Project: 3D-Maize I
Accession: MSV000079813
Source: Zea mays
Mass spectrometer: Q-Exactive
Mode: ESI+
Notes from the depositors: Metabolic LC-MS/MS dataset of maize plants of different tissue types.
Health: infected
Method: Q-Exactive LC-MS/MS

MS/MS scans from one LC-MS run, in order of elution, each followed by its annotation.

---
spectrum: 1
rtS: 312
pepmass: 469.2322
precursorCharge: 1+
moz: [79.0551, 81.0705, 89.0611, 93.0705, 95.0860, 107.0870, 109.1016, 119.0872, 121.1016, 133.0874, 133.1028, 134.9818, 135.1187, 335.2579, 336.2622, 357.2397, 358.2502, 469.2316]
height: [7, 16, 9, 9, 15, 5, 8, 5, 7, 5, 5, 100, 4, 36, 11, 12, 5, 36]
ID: Ion C22H39NaO7P+, likely [M+Na]+ of C22H39O7P; structure open.
Peak assignments: 469.2316 precursor; 335.2579 C21H35O3+; 134.9818 CH5NaO4P+; 121.1016 C9H13+; 109.1016 C8H13+; 95.0860 C7H11+; 93.0705 C7H9+; 81.0705 C6H9+; 79.0551 C6H7+

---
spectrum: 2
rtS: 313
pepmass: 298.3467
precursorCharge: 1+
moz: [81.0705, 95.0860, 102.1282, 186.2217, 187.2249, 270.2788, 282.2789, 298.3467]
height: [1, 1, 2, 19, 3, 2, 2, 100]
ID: The ion is C20H44N+.
Peak assignments: 298.3467 precursor; 186.2217 C12H28N+; 102.1282 C6H16N+

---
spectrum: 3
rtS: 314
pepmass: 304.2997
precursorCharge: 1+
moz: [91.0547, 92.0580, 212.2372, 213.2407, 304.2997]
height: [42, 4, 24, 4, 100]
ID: Benzododecinium, CCCCCCCCCCCC[N+](C)(C)Cc1ccccc1 or a close isomer (C21H38N, [M]+).
Possible structures for C21H38N [M]+ (probability): Benzododecinium, CCCCCCCCCCCC[N+](C)(C)Cc1ccccc1 (97%); not listed (3%)
Peak assignments: 304.2997 precursor; 212.2372 C14H30N+ loss of C7H8; 91.0547 C7H7+

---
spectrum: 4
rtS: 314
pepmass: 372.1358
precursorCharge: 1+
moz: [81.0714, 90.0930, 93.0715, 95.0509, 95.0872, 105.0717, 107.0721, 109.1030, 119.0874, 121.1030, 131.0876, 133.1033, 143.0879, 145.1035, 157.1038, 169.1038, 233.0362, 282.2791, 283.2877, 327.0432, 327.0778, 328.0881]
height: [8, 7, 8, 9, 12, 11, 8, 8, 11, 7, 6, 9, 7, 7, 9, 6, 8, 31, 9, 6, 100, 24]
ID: Not annotated.

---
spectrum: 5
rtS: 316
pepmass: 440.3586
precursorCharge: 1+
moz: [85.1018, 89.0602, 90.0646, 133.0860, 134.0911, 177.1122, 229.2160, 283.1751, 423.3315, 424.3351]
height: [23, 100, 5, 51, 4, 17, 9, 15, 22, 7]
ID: Ion C22H50NO7+, likely [M+NH4]+ of C22H46O7; structure open.
Possible structures for C22H46O7 [M+NH4]+ (probability): CCCCCCCCCCOCCOCCOCCOCCOCCOCCO (45%); CC(C)CCCCCCCOCCOCCOCCOCCOCCOCCO (6%); not listed (49%)
Peak assignments: 423.3315 C22H47O7+ loss of NH3; 283.1751 C12H27O7+; 229.2160 C14H29O2+; 177.1122 C8H17O4+; 133.0860 C6H13O3+; 89.0602 C4H9O2+; 85.1018 C6H13+

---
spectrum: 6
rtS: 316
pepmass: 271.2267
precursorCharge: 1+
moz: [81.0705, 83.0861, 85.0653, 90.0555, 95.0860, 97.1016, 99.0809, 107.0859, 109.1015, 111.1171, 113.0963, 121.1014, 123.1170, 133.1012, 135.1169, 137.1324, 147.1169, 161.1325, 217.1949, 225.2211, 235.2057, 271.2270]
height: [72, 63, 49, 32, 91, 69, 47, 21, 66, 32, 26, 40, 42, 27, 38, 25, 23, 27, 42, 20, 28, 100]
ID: Ion C16H31O3+, likely [M+H]+ of C16H30O3; structure open.
Peak assignments: 271.2270 precursor; 235.2057 C16H27O+ loss of 2 H2O; 225.2211 C15H29O+ loss of CH2O2; 217.1949 C16H25+ loss of 3 H2O; 147.1169 C11H15+; 137.1324 C10H17+; 135.1169 C10H15+; 133.1012 C10H13+; 123.1170 C9H15+; 121.1014 C9H13+; 113.0963 C7H13O+; 111.1171 C8H15+; 109.1015 C8H13+; 107.0859 C8H11+; 99.0809 C6H11O+; 97.1016 C7H13+; 95.0860 C7H11+; 85.0653 C5H9O+; 83.0861 C6H11+; 81.0705 C6H9+

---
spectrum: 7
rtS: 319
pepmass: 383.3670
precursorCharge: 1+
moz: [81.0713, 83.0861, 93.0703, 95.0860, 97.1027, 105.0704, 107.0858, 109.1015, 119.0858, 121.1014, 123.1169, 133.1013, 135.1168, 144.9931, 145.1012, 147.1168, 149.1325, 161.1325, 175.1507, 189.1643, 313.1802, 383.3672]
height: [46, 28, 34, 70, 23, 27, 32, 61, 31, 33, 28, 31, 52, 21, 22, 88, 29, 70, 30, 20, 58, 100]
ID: The ion is C28H47+.
Possible structures (probability): Campesterol, CC(C)C(C)CCC(C)C1CCC2C3CC=C4CC(O)CCC4(C)C3CCC12C as [M+H-H2O]+ (26%); 6alpha-hydroxycampestanol, CC(C)C(C)CCC(C)C1CCC2C3CC(O)C4CC(O)CCC4(C)C3CCC12C as [M+H-2H2O]+ (4%); not listed (70%)
Peak assignments: 383.3672 precursor; 189.1643 C14H21+; 161.1325 C12H17+; 149.1325 C11H17+; 147.1168 C11H15+; 145.1012 C11H13+; 135.1168 C10H15+; 133.1013 C10H13+; 123.1169 C9H15+; 121.1014 C9H13+; 119.0858 C9H11+; 109.1015 C8H13+; 107.0858 C8H11+; 105.0704 C8H9+; 95.0860 C7H11+; 93.0703 C7H9+; 83.0861 C6H11+

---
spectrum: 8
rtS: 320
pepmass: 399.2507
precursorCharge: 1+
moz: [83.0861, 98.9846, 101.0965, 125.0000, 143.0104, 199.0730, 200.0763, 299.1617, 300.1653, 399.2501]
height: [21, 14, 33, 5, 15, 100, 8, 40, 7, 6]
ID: [M+H]+ of Tri(butoxyethyl)phosphate (C18H39O7P); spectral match. C(COP(=O)(OCCOCCCC)OCCOCCCC)OCCCC.
Peak assignments: 399.2501 precursor; 299.1617 C12H28O6P+ from *OP(=O)(OCCOCCCC)OCCOCCCC; 199.0730 C6H16O5P+; 143.0104 C2H8O5P+; 125.0000 C2H6O4P+; 101.0965 C6H13O+ from *CCOCCCC; 98.9846 H4O4P+; 83.0861 C6H11+
